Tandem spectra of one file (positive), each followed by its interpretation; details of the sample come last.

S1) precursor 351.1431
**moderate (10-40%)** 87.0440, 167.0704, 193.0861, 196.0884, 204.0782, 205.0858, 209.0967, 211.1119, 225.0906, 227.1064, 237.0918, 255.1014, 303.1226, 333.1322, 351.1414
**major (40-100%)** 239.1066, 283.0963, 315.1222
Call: Best ion formula, uncertain: C18H23O7+. This ion alone may not settle the call. Confidence 0.57. tR 2.3 min.

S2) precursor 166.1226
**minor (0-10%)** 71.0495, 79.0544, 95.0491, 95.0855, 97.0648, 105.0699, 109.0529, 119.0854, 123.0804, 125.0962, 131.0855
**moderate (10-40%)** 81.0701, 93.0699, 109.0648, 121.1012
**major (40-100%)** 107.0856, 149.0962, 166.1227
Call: Ion formula C10H16NO+; adduct and structure open. Confidence 1.00. tR 2.7 min.

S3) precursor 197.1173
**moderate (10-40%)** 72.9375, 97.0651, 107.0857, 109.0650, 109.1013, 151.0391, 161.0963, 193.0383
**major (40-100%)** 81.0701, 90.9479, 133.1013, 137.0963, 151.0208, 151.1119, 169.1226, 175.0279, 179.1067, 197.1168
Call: Ion formula C11H17O3+; adduct and structure open. Confidence 1.00. tR 2.8 min.
Possible structures for C11H16O3 [M+H]+ (probability): Loliolide, CC1(C)CC(O)CC2(C)OC(=O)C=C12 14% | 4-hydroxy-4,8,8-trimethyl-9-oxabicyclo[4.2.1]non-1-en-3-one, CC1(C)CC2CC(C)(O)C(=O)C=C1O2 4% | 5-[(E)-3-oxobut-1-enyl]-5-propan-2-yloxolan-2-one, CC(=O)C=CC1(C(C)C)CCC(=O)O1 4% | other 78%

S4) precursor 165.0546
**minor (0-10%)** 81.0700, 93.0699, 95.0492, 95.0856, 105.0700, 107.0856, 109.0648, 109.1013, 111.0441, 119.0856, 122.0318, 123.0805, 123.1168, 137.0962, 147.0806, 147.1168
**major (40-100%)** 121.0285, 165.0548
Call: Ion formula C9H9O3+; adduct and structure open. Confidence 0.97. tR 2.9 min.

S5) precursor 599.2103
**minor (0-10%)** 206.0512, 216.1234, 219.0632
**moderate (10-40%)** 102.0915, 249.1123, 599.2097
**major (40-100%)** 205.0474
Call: Ion C29H36NaO12+, likely [M+Na]+ of C29H36O12; structure open. Confidence 0.98. tR 2.9 min.

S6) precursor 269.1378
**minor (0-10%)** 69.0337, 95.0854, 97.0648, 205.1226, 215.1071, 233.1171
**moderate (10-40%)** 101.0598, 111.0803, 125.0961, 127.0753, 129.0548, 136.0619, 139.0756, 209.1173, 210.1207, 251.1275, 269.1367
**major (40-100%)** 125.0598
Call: Ion formula C14H21O5+; adduct and structure open. Confidence 0.93. tR 3.2 min.

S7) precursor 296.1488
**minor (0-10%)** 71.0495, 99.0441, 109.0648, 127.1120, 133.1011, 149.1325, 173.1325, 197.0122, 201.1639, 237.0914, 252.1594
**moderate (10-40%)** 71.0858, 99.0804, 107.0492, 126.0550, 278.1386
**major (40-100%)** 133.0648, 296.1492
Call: Ion formula C15H22NO5+; adduct and structure open. Confidence 0.99. tR 3.4 min.

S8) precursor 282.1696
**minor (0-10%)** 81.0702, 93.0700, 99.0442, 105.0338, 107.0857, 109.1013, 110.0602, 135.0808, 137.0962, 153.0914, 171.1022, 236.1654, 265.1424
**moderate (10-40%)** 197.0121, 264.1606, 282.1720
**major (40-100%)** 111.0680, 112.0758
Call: Ion formula C15H24NO4+; adduct and structure open. Confidence 0.99. tR 3.6 min.

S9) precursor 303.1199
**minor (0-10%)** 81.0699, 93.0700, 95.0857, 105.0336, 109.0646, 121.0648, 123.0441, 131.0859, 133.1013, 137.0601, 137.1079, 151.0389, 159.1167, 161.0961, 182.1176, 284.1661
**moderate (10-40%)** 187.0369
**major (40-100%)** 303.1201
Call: Ion C15H20NaO5+, likely [M+Na]+ of C15H20O5; structure open. Confidence 0.98. tR 3.9 min.

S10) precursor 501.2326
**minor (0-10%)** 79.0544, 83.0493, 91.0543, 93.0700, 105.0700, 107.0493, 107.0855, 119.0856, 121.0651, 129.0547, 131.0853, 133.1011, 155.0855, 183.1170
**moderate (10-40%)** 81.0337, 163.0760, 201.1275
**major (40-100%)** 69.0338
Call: Precursor ion composition C24H37O11+; no structure assigned. tR 4.2 min.

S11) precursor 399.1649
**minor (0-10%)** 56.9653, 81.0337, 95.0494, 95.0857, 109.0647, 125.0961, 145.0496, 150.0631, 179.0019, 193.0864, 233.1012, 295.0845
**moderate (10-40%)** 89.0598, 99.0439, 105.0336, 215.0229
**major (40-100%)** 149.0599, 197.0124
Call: Ion C19H27O9+, likely [M+H]+ of C19H26O9; structure open. Class: Benzene and substituted derivatives. Confidence 0.93. tR 4.2 min.
Possible structures for C19H26O9 [M+H]+ (probability): O=C(CCC(=O)OCCOCCOC(=O)c1ccccc1)OCCOCCO (in silico) 13% | O=C(O)CCC(=O)OCCOCCOCCOCCOC(=O)c1ccccc1 (in silico) 3% | other 84%

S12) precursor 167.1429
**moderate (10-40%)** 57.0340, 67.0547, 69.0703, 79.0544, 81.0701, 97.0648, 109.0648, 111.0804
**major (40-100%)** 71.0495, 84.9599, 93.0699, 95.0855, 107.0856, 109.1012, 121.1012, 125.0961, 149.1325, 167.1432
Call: Ion C11H19O+, likely [M+H]+ of C11H18O; structure open. Confidence 0.82. tR 4.4 min.

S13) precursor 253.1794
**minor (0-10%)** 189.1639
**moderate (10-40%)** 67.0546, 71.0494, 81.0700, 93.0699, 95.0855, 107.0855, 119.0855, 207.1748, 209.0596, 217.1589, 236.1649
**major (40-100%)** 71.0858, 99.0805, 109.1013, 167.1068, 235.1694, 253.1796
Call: Ion formula C15H25O3+; adduct and structure open. Confidence 1.00. tR 4.5 min.

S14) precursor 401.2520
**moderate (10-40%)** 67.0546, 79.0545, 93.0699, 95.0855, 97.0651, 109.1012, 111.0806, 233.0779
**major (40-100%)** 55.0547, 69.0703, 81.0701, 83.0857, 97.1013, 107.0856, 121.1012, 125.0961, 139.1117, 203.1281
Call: Ion C21H37O7+, likely [M+H]+ of C21H36O7; structure open. Confidence 0.77. tR 4.7 min.
Possible structures for C21H36O7 [M+H]+ (probability): Bonactin, CCC(O)CC1CCC(C(C)C(=O)OC(C)CC2CCC(C(C)C(=O)O)O2)O1 10% | other 90%

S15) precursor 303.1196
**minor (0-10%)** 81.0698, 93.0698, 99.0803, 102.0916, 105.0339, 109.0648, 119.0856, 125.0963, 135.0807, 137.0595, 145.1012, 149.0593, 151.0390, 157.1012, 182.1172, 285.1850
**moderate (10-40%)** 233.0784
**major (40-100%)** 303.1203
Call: Ion C15H20NaO5+, likely [M+Na]+ of C15H20O5; structure open. Confidence 0.95. tR 4.8 min.

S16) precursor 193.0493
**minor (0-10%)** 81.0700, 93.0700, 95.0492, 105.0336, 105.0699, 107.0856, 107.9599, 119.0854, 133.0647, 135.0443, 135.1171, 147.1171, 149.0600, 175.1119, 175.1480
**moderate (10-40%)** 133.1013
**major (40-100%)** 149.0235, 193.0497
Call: Ion formula C10H9O4+; adduct and structure open. Confidence 1.00. tR 4.9 min.
Possible structures for C10H8O4 [M+H]+ (probability): 3,4-dihydro-2,5-benzodioxocine-1,6-dione, O=C1OCCOC(=O)c2ccccc21 7% | 3,6-dioxabicyclo[6.2.2]dodeca-1(10),8,11-triene-2,7-dione, O=C1OCCOC(=O)c2ccc1cc2 3% | other 90%

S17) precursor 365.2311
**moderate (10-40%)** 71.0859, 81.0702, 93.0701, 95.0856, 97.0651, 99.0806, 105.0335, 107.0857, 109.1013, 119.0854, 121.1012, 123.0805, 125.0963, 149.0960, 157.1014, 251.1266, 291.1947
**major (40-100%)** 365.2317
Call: Level 4: C21H33O5+. tR 5.1 min.

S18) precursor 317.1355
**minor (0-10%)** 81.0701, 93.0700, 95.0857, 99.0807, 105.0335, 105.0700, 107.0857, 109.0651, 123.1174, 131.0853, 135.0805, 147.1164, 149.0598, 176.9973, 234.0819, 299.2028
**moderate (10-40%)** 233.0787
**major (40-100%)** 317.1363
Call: Ion C16H22NaO5+, likely [M+Na]+ of C16H22O5; structure open. Confidence 0.94. tR 5.1 min.

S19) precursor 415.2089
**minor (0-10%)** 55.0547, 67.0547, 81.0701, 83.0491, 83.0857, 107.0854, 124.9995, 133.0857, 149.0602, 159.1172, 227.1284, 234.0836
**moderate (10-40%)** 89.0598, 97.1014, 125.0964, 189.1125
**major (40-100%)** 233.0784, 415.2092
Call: Ion formula C22H32NaO6+; adduct and structure open. Confidence 0.94. tR 5.2 min.

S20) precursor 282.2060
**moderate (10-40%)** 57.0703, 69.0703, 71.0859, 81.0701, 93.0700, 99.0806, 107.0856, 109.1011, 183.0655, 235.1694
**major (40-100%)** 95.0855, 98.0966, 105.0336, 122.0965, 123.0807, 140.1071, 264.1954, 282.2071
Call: Ion formula C16H28NO3+; adduct and structure open. Confidence 0.99. tR 5.4 min.

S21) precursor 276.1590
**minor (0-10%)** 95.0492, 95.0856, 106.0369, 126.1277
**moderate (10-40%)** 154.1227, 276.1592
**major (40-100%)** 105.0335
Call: Ion C16H22NO3+, likely [M+H]+ of C16H21NO3; structure open. Confidence 0.78. tR 5.7 min.

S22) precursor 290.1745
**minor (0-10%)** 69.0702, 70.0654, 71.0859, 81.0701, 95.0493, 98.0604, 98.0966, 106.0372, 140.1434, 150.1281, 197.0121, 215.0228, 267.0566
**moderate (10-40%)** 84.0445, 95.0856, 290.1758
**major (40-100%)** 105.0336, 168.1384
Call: Ion formula C17H24NO3+; adduct and structure open. Class: Benzene and substituted derivatives. Confidence 0.99. tR 6.2 min.

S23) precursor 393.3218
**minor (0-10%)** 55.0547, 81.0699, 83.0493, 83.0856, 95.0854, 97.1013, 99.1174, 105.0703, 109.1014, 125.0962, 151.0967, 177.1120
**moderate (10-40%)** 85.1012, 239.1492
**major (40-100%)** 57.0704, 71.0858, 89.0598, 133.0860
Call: Ion formula C21H45O6+; adduct and structure open. Class: Organooxygen compounds. Confidence 1.00. tR 6.4 min.

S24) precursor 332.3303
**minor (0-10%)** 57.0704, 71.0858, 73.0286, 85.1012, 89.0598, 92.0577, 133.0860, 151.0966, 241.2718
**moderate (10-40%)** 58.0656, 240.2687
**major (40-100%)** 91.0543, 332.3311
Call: Benzyl-dimethyl-tetradecylammonium, CCCCCCCCCCCCCC[N+](C)(C)Cc1ccccc1 or a close isomer (C23H42N, [M]+). Class: Benzene and substituted derivatives. Confidence 0.96. tR 7.0 min.
Possible structures for C23H42N [M]+ (probability): Benzyl-dimethyl-tetradecylammonium, CCCCCCCCCCCCCC[N+](C)(C)Cc1ccccc1 96% | other 4%

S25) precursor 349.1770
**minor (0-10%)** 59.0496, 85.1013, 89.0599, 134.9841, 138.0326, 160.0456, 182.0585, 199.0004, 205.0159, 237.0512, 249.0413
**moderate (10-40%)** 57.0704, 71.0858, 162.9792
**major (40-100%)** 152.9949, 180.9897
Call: Ion formula C16H30O6P+; adduct and structure open. This ion alone may not settle the call. Confidence 0.92. tR 7.3 min.

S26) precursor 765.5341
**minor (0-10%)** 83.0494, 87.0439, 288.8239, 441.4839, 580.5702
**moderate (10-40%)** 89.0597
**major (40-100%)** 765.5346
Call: Ion C38H78NaO13+, likely [M+Na]+ of C38H78O13; structure open. Class: Organooxygen compounds. This ion alone may not settle the call. Confidence 0.90. tR 7.4 min.

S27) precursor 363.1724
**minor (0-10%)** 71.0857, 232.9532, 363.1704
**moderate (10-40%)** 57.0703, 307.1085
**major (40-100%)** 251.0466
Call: Ion C20H28O4P+, likely [M+H]+ of C20H27O4P; structure open. Class: Organic phosphoric acids and derivatives. Confidence 0.96. tR 7.7 min.
Possible structures for C20H27O4P [M+H]+ (probability): bis(4-tert-butylphenyl) hydrogen phosphate, CC(C)(C)c1ccc(OP(=O)(O)Oc2ccc(C(C)(C)C)cc2)cc1 46% | bis(2-tert-butylphenyl) hydrogen phosphate, CC(C)(C)c1ccccc1OP(=O)(O)Oc1ccccc1C(C)(C)C 5% | other 49%

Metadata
Mass spectrometer: Q Exactive
Method: C18 RP-UHPLC Q Exactive positive
Run type: blank
Dataset: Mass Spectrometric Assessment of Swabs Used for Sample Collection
